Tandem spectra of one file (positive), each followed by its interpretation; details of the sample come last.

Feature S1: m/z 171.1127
- 171.1137   999 (C8H15N2O2+ precursor)
- 97.0651   183 (C6H9O+ (C2H6N2O lost))
- 126.0907   146 (C7H12NO+ (CH3NO lost))
- 86.0954   101 (C5H12N+ (C3H3NO2 lost))
- 114.0931   78
- 115.0488   69 (C4H7N2O2+ (C4H8 lost))
- 114.1096   67
- 142.1057   55
- 87.0494   41
- 84.0443   37 (C4H6NO+ (C4H9NO lost))
- 114.0719   32
- 130.0061   31
- 132.0050   29
- 106.0652   24 (C7H8N+ (CH7NO2 lost))
- 143.1243   21
Result: Ion C8H15N2O2+, likely [M+H]+ of C8H14N2O2; structure open. Confidence 0.93. tR 1.1 min.
Chance of each structure for C8H14N2O2 [M+H]+: Levetiracetam, CCC(C(N)=O)N1CCCC1=O 0.30; 8-oxa-1,4-diazaspiro[5.5]undecan-3-one, O=C1CNC2(CCCOC2)CN1 0.05; 9-oxa-1,4-diazaspiro[5.5]undecan-2-one, O=C1CNCC2(CCOCC2)N1 0.03; something else 0.62

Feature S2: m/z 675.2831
- 332.1452   999 (C13H22N3O7+)
- 333.1482   134
- 675.2836   129 (C27H43N6O14+ precursor)
- 235.0923   95
- 185.0914   87 (C8H13N2O3+)
- 245.0755   74 (C9H13N2O6+)
- 157.0970   72 (C7H13N2O2+)
- 217.0815   66
- 199.0710   54
- 227.0653   50
- 344.1458   48
- 148.0597   37
- 431.2148   35
- 181.0632   24
- 314.1402   21
Result: Ion C27H43N6O14+, likely [M+H]+ of C27H42N6O14; structure open. Confidence 0.98. tR 1.2 min.

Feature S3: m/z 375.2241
- 86.0959   999 (C5H12N+)
- 171.1122   846 (C8H15N2O2+)
- 270.1823   651
- 205.1190   607 (C8H17N2O4+)
- 157.0957   464 (C7H13N2O2+)
- 375.2214   464 (C16H31N4O6+ precursor)
- 129.1020   420 (C6H13N2O+)
- 199.1818   339
- 262.1412   312
- 233.1277   222 (C13H17N2O2+)
- 242.1871   210
- 143.1193   187
- 225.1561   145 (C7H21N4O4+)
- 87.1005   142
- 271.1860   140
- 148.0599   126 (C5H10NO4+)
- 203.1043   114 (C11H13N3O+•)
- 199.1443   106 (C10H19N2O2+)
- 116.0730   100
- 244.1277   97 (C10H18N3O4+)
- 227.1754   93 (C12H23N2O2+)
- 136.0770   92
Result: Ion C16H31N4O6+, likely [M+H]+ of C16H30N4O6; structure open. Confidence 0.98. tR 1.1 min.

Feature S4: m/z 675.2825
- 332.1454   999 (C13H22N3O7+)
- 333.1487   130
- 675.2819   126 (C27H43N6O14+ precursor)
- 157.0964   81 (C7H13N2O2+)
- 245.0774   79
- 235.0927   74
- 185.0921   63 (C8H13N2O3+)
- 199.0702   57 (C8H11N2O4+)
- 217.0808   50 (C8H13N2O5+)
- 344.1462   48
- 227.0640   40
- 431.2144   38
- 148.0602   33
- 181.0624   27
- 441.1955   24
Result: Ion C27H43N6O14+, likely [M+H]+ of C27H42N6O14; structure open. Confidence 0.98. tR 1.2 min.

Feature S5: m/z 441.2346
- 326.1712   999 (C15H24N3O5+)
- 169.1327   732 (C9H17N2O+)
- 227.1008   601 (C10H15N2O4+)
- 197.1268   501 (C10H17N2O2+)
- 441.2332   436 (C20H33N4O7+ precursor)
- 244.1303   347
- 116.0701   201 (C5H10NO2+)
- 245.1151   185
- 86.0968   170 (C5H12N+)
- 230.1162   104 (C14H16NO2+)
- 212.1068   93 (C14H14NO+)
- 229.1205   88 (C15H17O2+)
- 198.1283   75
- 201.1171   73
- 228.1043   68
- 344.1805   63 (C15H26N3O6+ (C5H7NO lost))
- 147.0753   59 (C5H11N2O3+)
- 213.1231   56 (C10H17N2O3+)
- 298.1737   52 (C14H24N3O4+)
- 102.0564   49
- 244.1645   43 (C11H22N3O3+)
- 170.1346   41
Result: Ion C20H33N4O7+, likely [M+H]+ of C20H32N4O7; structure open. Confidence 0.95. tR 1.0 min.
Chance of each structure for C20H32N4O7 [M+H]+: CC(C)C(NC(=O)C1CCCN1)C(=O)NC(CCC(=O)O)C(=O)N1CCCC1C(=O)O (in silico) 0.22; something else 0.78

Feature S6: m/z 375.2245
- 86.0955   999 (C5H12N+)
- 171.1122   868 (C8H15N2O2+)
- 205.1180   706 (C8H17N2O4+)
- 129.1016   668 (C6H13N2O+)
- 270.1837   542
- 157.0962   430 (C7H13N2O2+)
- 225.1575   319 (C12H21N2O2+)
- 199.1813   301 (C11H23N2O+)
- 262.1407   247
- 87.1020   214
- 143.1176   175 (C7H15N2O+)
- 261.1382   143
- 375.2214   136 (C16H31N4O6+ precursor)
- 244.1303   94
- 215.1368   92 (C10H19N2O3+)
- 286.1425   82
- 242.1861   75 (C12H24N3O2+)
- 271.1873   73
- 172.1117   71 (C12H14N+)
- 206.1279   71 (C11H16N3O+)
- 167.0828   68
- 227.1785   68
Result: Ion C16H31N4O6+, likely [M+H]+ of C16H30N4O6; structure open. Confidence 0.96. tR 1.1 min.
Chance of each structure for C16H30N4O6 [M+H]+: CCC(C)C(N)C(=O)NCC(=O)NC(C(=O)NC(CO)C(=O)O)C(C)C (in silico) 0.06; CC(C)CC(N)C(=O)NCC(=O)NC(C(=O)NC(CO)C(=O)O)C(C)C (in silico) 0.05; something else 0.89

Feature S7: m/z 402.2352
- 133.0606   999 (C4H9N2O3+)
- 232.1297   697
- 171.1126   491 (C8H15N2O2+)
- 270.1820   484
- 86.0960   433 (C5H12N+)
- 289.1508   407 (C11H21N4O5+)
- 402.2343   385 (C17H32N5O6+ precursor)
- 129.1020   156 (C6H13N2O+)
- 385.2080   152 (C17H29N4O6+ (NH3 lost))
- 242.1853   124 (C12H24N3O2+)
- 215.1019   107 (C9H15N2O4+)
- 157.0963   98 (C7H13N2O2+)
- 225.1616   80
- 233.1344   77
- 143.1165   68
- 87.0539   53
- 271.1856   53
- 290.1534   43
- 272.1279   31
- 386.2099   31
- 116.0352   30
- 226.1648   28
Result: Ion C17H32N5O6+, likely [M+H]+ of C17H31N5O6; structure open. Class: Polypeptides. Confidence 1.00. tR 1.1 min.
Chance of each structure for C17H31N5O6 [M+H]+: CCC(C)C(N)C(=O)NCC(=O)NC(C(=O)NC(CC(N)=O)C(=O)O)C(C)C (in silico) 0.07; CC(C)CC(N)C(=O)NCC(=O)NC(C(=O)NC(CC(N)=O)C(=O)O)C(C)C (in silico) 0.05; something else 0.88

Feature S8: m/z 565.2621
- 331.1615   999 (C13H23N4O6+)
- 136.0751   191 (C8H10NO+)
- 332.1668   172
- 565.2642   95 (C25H37N6O9+ precursor)
- 185.0904   90
- 147.0751   90 (C5H11N2O3+)
- 157.0984   81
- 207.1155   74 (C16H15+)
- 563.2925   66
- 313.1522   57
- 245.0776   53
- 562.2734   51
- 344.1509   46
- 358.1881   43
- 217.0899   41
- 203.0957   40
- 235.1127   39
- 117.0668   37
- 548.2573   36
- 185.0623   30
- 419.2291   30
- 215.1561   28
Result: Ion C25H37N6O9+, likely [M+H]+ of C25H36N6O9; structure open. Confidence 0.94. tR 1.1 min.
Chance of each structure for C25H36N6O9 [M+H]+: CC(N)C(=O)NC(Cc1ccc(O)cc1)C(=O)N1CCCC1C(=O)NC(CO)C(=O)NCC(=O)NC(C)C(=O)O (in silico) 0.10; CC(NC(=O)CNC(=O)C(CO)NC(=O)C1CCCN1C(=O)C(C)NC(=O)C(N)Cc1ccc(O)cc1)C(=O)O (in silico) 0.03; something else 0.87

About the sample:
Organism listed for the study: Homo sapiens
Mass spectrometer: maXis
Preparation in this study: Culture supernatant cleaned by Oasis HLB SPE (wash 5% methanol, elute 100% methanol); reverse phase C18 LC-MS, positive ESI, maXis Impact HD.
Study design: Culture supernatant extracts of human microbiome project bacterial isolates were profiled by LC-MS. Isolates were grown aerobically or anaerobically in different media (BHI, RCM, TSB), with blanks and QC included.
Run details: material: culture supernatant; extract: SPE, 100% methanol elution; medium: tryptic soy broth; setting: aerobic; strain: Staphylococcus epidermidis W23144; method: C18 reverse phase, positive ESI, maXis Impact HD
Study: HMP cultures full set
Keywords: bacteria, cultures, gut
